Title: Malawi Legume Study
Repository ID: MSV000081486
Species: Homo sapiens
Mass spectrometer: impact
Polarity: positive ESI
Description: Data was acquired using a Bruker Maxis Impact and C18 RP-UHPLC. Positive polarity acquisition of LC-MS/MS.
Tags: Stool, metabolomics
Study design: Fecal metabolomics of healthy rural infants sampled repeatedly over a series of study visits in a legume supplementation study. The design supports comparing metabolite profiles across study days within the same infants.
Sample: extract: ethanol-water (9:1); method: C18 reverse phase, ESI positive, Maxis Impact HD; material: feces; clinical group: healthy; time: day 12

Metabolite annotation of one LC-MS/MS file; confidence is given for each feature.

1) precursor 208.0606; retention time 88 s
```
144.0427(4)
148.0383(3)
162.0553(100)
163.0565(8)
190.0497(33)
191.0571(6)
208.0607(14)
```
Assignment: Main product ions: 190.0497 C10H8NO3+, 162.0553 C9H8NO2+. Ion C10H10NO4+, likely [M+H]+ of C10H9NO4; structure open.
Structure candidates for C10H9NO4 [M+H]+, most likely first: 2-(6-hydroxy-2-oxo-1,3-dihydroindol-3-yl)acetic acid, O=C(O)CC1C(=O)Nc2cc(O)ccc21, p=8%; 2-(7-hydroxy-2-oxo-1,3-dihydroindol-3-yl)acetic acid, O=C(O)CC1C(=O)Nc2c(O)cccc21, p=7%; 2-(5-hydroxy-2-oxo-1,3-dihydroindol-3-yl)acetic acid, O=C(O)CC1C(=O)Nc2ccc(O)cc21 (in silico), p=5%; none of these, p=80%

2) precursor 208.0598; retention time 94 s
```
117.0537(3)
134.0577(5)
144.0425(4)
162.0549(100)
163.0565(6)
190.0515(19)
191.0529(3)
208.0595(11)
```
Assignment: Ion C10H10NO4+, likely [M+H]+ of C10H9NO4; structure open.
Structure candidates for C10H9NO4 [M+H]+, most likely first: 2-(6-hydroxy-2-oxo-1,3-dihydroindol-3-yl)acetic acid, O=C(O)CC1C(=O)Nc2cc(O)ccc21, p=8%; 2-(7-hydroxy-2-oxo-1,3-dihydroindol-3-yl)acetic acid, O=C(O)CC1C(=O)Nc2c(O)cccc21, p=7%; 2-(5-hydroxy-2-oxo-1,3-dihydroindol-3-yl)acetic acid, O=C(O)CC1C(=O)Nc2ccc(O)cc21 (in silico), p=5%; none of these, p=80%

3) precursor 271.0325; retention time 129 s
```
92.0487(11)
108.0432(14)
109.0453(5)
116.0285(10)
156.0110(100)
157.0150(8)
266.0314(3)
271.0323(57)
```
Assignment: Neutral formula C9H10N4O2S2 ([M+H]+); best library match sulfamethizole, SMILES c1cc(N)ccc1S(=O)(=O)Nc1nnc(C)s1. Belongs to Benzene and substituted derivatives.

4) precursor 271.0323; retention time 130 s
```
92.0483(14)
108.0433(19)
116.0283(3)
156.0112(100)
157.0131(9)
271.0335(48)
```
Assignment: Fragments: 156.0112 C6H6NO2S+, 116.0283 C3H6N3S+. Neutral formula C9H10N4O2S2 ([M+H]+); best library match sulfamethizole, SMILES Cc1nnc(NS(=O)(=O)c2ccc(N)cc2)s1. Class: Benzenoids / Benzene and substituted derivatives.

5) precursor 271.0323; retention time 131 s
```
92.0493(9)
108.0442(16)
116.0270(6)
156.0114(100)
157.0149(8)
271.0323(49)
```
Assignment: Fragment formulas: 156.0114 C6H6NO2S+, 116.0270 C3H6N3S+, 108.0442 C6H6NO+, 92.0493 C6H6N+. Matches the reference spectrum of sulfamethizole. Formula C9H10N4O2S2, ion [M+H]+, structure n1nc(NS(=O)(=O)c2ccc(N)cc2)sc1C. Class: Benzenoids / Benzene and substituted derivatives.

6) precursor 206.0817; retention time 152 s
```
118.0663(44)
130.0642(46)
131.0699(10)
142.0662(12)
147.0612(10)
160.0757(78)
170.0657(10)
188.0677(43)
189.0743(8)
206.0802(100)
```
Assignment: [M+H]+ of Indolelactic acid (C11H11NO3); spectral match. O=C(O)C(O)Cc1c[nH]c2ccccc12 Regioisomers cannot be ruled out by MS2. Class: Organoheterocyclic compounds > Indoles and derivatives.

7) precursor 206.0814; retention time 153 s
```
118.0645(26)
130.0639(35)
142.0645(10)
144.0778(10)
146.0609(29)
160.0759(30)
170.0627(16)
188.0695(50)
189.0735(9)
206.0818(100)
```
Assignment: Fragment formulas: 188.0695 C11H10NO2+, 160.0759 C10H10NO+, 146.0609 C9H8NO+, 142.0645 C10H8N+, 118.0645 C8H8N+. C11H11NO3, seen as [M+H]+. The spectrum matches Indolelactic acid, OC(Cc1c[nH]c2ccccc12)C(=O)O (MSI level 2). Belongs to Indoles and derivatives.

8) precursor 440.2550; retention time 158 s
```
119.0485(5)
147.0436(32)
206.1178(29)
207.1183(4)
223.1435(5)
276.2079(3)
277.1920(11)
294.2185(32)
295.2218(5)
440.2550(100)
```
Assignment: Peaks explained: 294.2185 C16H28N3O2+, 277.1920 C16H25N2O2+, 223.1435 C12H19N2O2+, 206.1178 C12H16NO2+, 147.0436 C9H7O2+, 119.0485 C8H7O+. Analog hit: Dicoumaroyl Spermidine | O=C(C=Cc1ccc(O)cc1)NCCCCNCCCNC(=O)C=Cc1ccc(O)cc1 | [M+H]+ | delta +2.0157 | +H2. Likely C25H33N3O4, observed as [M+H]+. Suggests two more hydrogens (a reduced form). Treat the relationship as a lead only.

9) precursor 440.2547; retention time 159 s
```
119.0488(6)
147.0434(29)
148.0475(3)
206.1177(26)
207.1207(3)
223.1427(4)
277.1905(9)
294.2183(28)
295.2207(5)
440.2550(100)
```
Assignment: Fragment formulas: 294.2183 C16H28N3O2+, 206.1177 C12H16NO2+, 147.0434 C9H7O2+. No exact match. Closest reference: Dicoumaroyl Spermidine, O=C(C=Cc1ccc(O)cc1)NCCCCNCCCNC(=O)C=Cc1ccc(O)cc1 ([M+H]+ 438.2387), shifted by +2.0157 (+H2). So [M+H]+ of C25H33N3O4. Most simply two more hydrogens (a reduced form), position undetermined. The link is tentative.

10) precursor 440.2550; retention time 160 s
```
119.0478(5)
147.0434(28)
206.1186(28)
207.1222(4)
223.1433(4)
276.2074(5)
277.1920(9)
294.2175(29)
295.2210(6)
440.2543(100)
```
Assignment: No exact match. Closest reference: Dicoumaroyl Spermidine, O=C(C=Cc1ccc(O)cc1)NCCCCNCCCNC(=O)C=Cc1ccc(O)cc1 ([M+H]+ 438.2387), shifted by +2.0157 (+H2). Formula C25H33N3O4, [M+H]+. Suggests two more hydrogens (a reduced form). The scaffold is a hypothesis.

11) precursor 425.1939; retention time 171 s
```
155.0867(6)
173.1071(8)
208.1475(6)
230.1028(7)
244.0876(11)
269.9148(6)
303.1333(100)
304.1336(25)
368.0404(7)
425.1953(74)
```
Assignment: No confident match or formula.

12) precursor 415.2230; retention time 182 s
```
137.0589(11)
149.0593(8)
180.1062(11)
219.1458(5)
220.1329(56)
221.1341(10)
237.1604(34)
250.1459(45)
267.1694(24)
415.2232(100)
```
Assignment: Ion C23H31N2O5+, likely [M+H]+ of C23H30N2O5; structure open. Class: Phenols.
Structure candidates for C23H30N2O5 [M+H]+, most likely first: COc1cc(CCC(=O)NCCCCNC(=O)CCc2ccc(O)cc2)ccc1O (in silico), p=20%; none of these, p=80%

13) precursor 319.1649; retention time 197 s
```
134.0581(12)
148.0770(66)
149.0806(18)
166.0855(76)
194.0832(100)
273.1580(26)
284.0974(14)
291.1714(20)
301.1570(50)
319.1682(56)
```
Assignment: Unassigned.

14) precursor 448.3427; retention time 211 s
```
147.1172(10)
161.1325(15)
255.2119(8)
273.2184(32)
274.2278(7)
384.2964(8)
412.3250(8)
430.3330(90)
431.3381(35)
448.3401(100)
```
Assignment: Ion formula C27H46NO4+; adduct and structure open. Class: Steroids and steroid derivatives.

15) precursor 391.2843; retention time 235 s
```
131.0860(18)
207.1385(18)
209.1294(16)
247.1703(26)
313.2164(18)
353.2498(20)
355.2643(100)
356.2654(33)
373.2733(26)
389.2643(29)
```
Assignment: Ion formula C24H39O4+; adduct and structure open. Class: Steroids and steroid derivatives.
Structure candidates for C24H38O4 [M+H]+, most likely first: 3a,7k-chenodeoxy-cholic-acid, CC(CCC(=O)O)C1CCC2C3C(=O)CC4CC(O)CCC4(C)C3CCC12C, p=7%; 12alpha-hydroxy-3-oxo-5beta-cholan-24-oate, CC(CCC(=O)O)C1CCC2C3CCC4CC(=O)CCC4(C)C3CC(O)C12C, p=3%; none of these, p=90%

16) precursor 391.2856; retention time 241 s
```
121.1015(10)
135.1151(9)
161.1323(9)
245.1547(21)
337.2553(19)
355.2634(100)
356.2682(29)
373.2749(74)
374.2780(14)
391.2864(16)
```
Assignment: Ion formula C24H39O4+; adduct and structure open. Class: Steroids and steroid derivatives.
Structure candidates, most likely first: 3a,7k-chenodeoxy-cholic-acid, CC(CCC(=O)O)C1CCC2C3C(=O)CC4CC(O)CCC4(C)C3CCC12C as [M+H]+, p=6%; Muricholic acid, CC(CCC(=O)O)C1CCC2C3C(O)C(O)C4CC(O)CCC4(C)C3CCC12C as [M+H-H2O]+, p=4%; none of these, p=90%

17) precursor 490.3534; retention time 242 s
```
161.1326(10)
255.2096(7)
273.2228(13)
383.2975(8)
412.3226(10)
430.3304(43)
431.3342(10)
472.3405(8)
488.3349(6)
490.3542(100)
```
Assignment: Fragments: 472.3405 C29H46NO4+, 430.3304 C27H44NO3+, 412.3226 C27H42NO2+, 273.2228 C19H29O+, 255.2096 C19H27+, 161.1326 C12H17+. Ion C29H48NO5+, likely [M+H]+ of C29H47NO5; structure open. Class: Steroids and steroid derivatives.
Structure candidates for C29H47NO5 [M+H]+, most likely first: CC(=O)OC1CC(CO)CNC12OC1CC3C4CCC5CC(O)CCC5(C)C4CCC3(C)C1C2C (in silico), p=15%; CC(=O)OC1CCC2(C)C(CCC3C2CCC2(C)C3CC3OC4(NCC(CO)CC4O)C(C)C32)C1 (in silico), p=3%; none of these, p=82%

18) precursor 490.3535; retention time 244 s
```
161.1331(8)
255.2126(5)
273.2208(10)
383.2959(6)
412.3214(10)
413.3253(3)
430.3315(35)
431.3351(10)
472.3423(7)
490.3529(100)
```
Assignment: Assigned ions: 430.3315 C27H44NO3+, 412.3214 C27H42NO2+, 273.2208 C19H29O+, 161.1331 C12H17+. Ion C29H48NO5+, likely [M+H]+ of C29H47NO5; structure open. Class: Steroids and steroid derivatives.
Structure candidates for C29H47NO5 [M+H]+, most likely first: CC(=O)OC1CC(CO)CNC12OC1CC3C4CCC5CC(O)CCC5(C)C4CCC3(C)C1C2C (in silico), p=15%; CC(=O)OC1CCC2(C)C(CCC3C2CCC2(C)C3CC3OC4(NCC(CO)CC4O)C(C)C32)C1 (in silico), p=3%; none of these, p=82%

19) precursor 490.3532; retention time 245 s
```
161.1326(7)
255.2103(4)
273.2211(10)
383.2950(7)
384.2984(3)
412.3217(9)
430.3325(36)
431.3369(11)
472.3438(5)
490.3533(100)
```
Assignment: Ion formula C29H48NO5+; adduct and structure open. Class: Steroids and steroid derivatives.

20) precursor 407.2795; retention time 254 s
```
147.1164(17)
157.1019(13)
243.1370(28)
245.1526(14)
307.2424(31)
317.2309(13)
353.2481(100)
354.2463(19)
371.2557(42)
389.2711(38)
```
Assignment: Ion formula C24H39O5+; adduct and structure open. Class: Steroids and steroid derivatives.
Structure candidates for C24H38O5 [M+H]+, most likely first: 3-alpha-7-beta-12-keto, CC(CCC(=O)O)C1CCC2C3C(O)CC4CC(O)CCC4(C)C3CC(=O)C12C, p=23%; 7-Ketodeoxycholic acid, CC(CCC(=O)O)C1CCC2C3C(=O)CC4CC(O)CCC4(C)C3CC(O)C12C, p=5%; 3alpha,12beta-Dihydroxy-11-oxo-5beta-cholan-24-oic Acid, CC(CCC(=O)O)C1CCC2C3CCC4CC(O)CCC4(C)C3C(=O)C(O)C12C, p=4%; none of these, p=68%

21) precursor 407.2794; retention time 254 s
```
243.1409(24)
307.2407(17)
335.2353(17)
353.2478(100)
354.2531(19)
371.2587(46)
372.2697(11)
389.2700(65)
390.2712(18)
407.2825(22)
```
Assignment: Peaks explained: 389.2700 C24H37O4+, 353.2478 C24H33O2+. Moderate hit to 3-alpha-7-beta-12-keto, CC(CCC(=O)O)C1CCC2C3C(O)CC4CC(O)CCC4(C)C3CC(=O)C12C; C24H38O5 as [M+H]+. The formula is firmer than the structure. Ambiguous: 7-Ketodeoxycholic acid (CC(CCC(=O)O)C1CCC2C3C(=O)CC4CC(O)CCC4(C)C3CC(O)C12C) fits too. Belongs to Lipids and lipid-like molecules / Steroids and steroid derivatives.

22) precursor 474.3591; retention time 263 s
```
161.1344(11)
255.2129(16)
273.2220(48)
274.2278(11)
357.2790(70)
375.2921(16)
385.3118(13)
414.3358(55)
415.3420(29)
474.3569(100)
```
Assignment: Ion formula C29H48NO4+; adduct and structure open. Class: Steroids and steroid derivatives.

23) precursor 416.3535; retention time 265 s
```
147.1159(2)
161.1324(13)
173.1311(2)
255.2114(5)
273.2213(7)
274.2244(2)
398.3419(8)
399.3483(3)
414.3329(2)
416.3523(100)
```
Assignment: C27H45NO2, [M+H]+: Tomatidine or an isomer (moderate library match). CC1CCC2(NC1)OC1CC3C4CCC5CC(O)CCC5(C)C4CCC3(C)C1C2C. Class: Steroids and steroid derivatives.

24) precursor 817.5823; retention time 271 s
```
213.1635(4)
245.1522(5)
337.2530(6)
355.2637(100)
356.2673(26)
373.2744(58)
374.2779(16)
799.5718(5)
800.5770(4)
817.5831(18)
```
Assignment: Fragments: 373.2744 C24H37O3+, 355.2637 C24H35O2+, 337.2530 C24H33O+, 245.1522 C16H21O2+. Ion formula C48H81O10+; adduct and structure open. Class: Steroids and steroid derivatives.
Structure candidates for C24H40O5 [2M+H]+, most likely first: cholic acid, CC(CCC(=O)O)C1CCC2C3C(O)CC4CC(O)CCC4(C)C3CC(O)C12C, p=30%; none of these, p=70%

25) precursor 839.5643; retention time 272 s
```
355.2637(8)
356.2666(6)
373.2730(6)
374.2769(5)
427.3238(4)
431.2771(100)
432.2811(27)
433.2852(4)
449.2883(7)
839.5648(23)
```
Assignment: Ion formula C48H80NaO10+; adduct and structure open. Class: Steroids and steroid derivatives.

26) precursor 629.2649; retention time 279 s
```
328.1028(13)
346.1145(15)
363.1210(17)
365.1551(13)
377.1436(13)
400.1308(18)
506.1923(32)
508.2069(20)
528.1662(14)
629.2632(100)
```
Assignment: No confident match or formula.

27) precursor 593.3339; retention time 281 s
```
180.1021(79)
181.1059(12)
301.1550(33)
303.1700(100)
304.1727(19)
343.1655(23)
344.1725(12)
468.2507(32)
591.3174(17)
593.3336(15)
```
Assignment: Main product ions: 343.1655 C19H23N2O4+, 303.1700 C17H23N2O3+, 301.1550 C17H21N2O3+, 180.1021 C10H14NO2+. Ion C33H45N4O6+, likely [M+H]+ of C33H44N4O6; structure open. Class: Tetrapyrroles and derivatives.
Structure candidates for C33H44N4O6 [M+H]+, most likely first: Urobilinogen, CCC1=C(C)C(Cc2[nH]c(Cc3[nH]c(CC4NC(=O)C(C)=C4CC)c(C)c3CCC(=O)O)c(CCC(=O)O)c2C)NC1=O, p=47%; CCC1=C(C)C(Cc2[nH]c(Cc3[nH]c(CC4NC(=O)C(CC)=C4C)c(C)c3CCC(=O)O)c(CCC(=O)O)c2C)NC1=O, p=14%; none of these, p=39%

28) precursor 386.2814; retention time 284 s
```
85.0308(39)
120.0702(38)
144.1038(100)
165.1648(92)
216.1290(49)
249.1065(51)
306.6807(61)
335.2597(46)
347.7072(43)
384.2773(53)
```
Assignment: Unknown.

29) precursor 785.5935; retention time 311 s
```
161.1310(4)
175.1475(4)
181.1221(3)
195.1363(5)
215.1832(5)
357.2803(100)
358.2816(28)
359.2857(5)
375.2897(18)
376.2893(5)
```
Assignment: Ion formula C48H81O8+; adduct and structure open. Class: Steroids and steroid derivatives.
Structure candidates for C24H40O4 [2M+H]+, most likely first: ChenoDeoxyCholic acid, CC(CCC(=O)O)C1CCC2C3C(O)CC4CC(O)CCC4(C)C3CCC12C, p=30%; Hyodeoxycholic acid, CC(CCC(=O)O)C1CCC2C3CC(O)C4CC(O)CCC4(C)C3CCC12C, p=6%; none of these, p=64%

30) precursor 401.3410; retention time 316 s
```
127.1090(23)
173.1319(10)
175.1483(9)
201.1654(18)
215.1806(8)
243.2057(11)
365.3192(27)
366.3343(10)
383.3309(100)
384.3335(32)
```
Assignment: Ion formula C27H45O2+; adduct and structure open. Class: Steroids and steroid derivatives.
Structure candidates for C27H44O2 [M+H]+, most likely first: alfacalcidol, C=C1C(=CC=C2CCCC3(C)C2CCC3C(C)CCCC(C)C)CC(O)CC1O, p=27%; cholesta-5,7-dien-3beta,25-diol, CC(CCCC(C)(C)O)C1CCC2C3=CC=C4CC(O)CCC4(C)C3CCC21C, p=18%; 3beta-hydroxy-5-cholesten-26-al, CC(C=O)CCCC(C)C1CCC2C3CC=C4CC(O)CCC4(C)C3CCC12C, p=11%; 20S-hydroxycholecalciferol, C=C1CCC(O)CC1=CC=C1CCCC2(C)C1CCC2C(C)(O)CCCC(C)C, p=4%; none of these, p=40%

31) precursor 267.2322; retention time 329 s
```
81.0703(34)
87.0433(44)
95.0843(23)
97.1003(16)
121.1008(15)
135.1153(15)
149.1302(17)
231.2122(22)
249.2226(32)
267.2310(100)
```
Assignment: Main product ions: 249.2226 C17H29O+, 87.0433 C4H7O2+, 81.0703 C6H9+. Ion formula C17H31O2+; adduct and structure open.

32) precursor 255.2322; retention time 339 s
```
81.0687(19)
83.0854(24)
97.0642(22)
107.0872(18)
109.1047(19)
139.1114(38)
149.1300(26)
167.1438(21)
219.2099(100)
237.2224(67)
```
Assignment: Main product ions: 237.2224 C16H29O+, 219.2099 C16H27+, 167.1438 C11H19O+, 139.1114 C9H15O+, 97.0642 C6H9O+, 83.0854 C6H11+. Ion formula C16H31O2+; adduct and structure open.

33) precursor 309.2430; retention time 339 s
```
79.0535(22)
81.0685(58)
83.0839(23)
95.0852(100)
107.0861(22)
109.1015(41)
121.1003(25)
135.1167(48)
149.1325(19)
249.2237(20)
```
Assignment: Ion formula C19H33O3+; adduct and structure open.

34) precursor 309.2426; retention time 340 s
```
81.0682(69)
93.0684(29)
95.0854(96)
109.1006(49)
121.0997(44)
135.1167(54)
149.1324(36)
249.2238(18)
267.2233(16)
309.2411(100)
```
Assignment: Ion formula C19H33O3+; adduct and structure open.

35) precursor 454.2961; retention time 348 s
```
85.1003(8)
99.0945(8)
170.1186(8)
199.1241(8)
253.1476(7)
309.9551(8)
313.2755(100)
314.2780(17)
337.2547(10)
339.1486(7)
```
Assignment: lysophosphatidylethanolamine; LPE 16:0; C21H44NO7P; [M+H]+.

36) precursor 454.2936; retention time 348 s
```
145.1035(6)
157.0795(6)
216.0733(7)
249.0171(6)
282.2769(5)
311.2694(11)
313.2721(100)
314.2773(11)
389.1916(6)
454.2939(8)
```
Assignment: [M+H]+ of LPE 16:0, C21H44NO7P (rule-based lipid annotation).

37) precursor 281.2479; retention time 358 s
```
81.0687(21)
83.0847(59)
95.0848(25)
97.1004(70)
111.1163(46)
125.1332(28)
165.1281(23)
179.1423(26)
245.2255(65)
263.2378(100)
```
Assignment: Ion formula C18H33O2+; adduct and structure open. Class: Fatty Acyls.

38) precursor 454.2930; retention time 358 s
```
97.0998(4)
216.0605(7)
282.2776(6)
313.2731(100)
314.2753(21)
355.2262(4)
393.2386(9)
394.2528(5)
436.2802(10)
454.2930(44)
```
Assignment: Peaks explained: 436.2802 C21H43NO6P+, 313.2731 C19H37O3+. Lipid: LPE 16:0 (C21H44NO7P, [M+H]+).
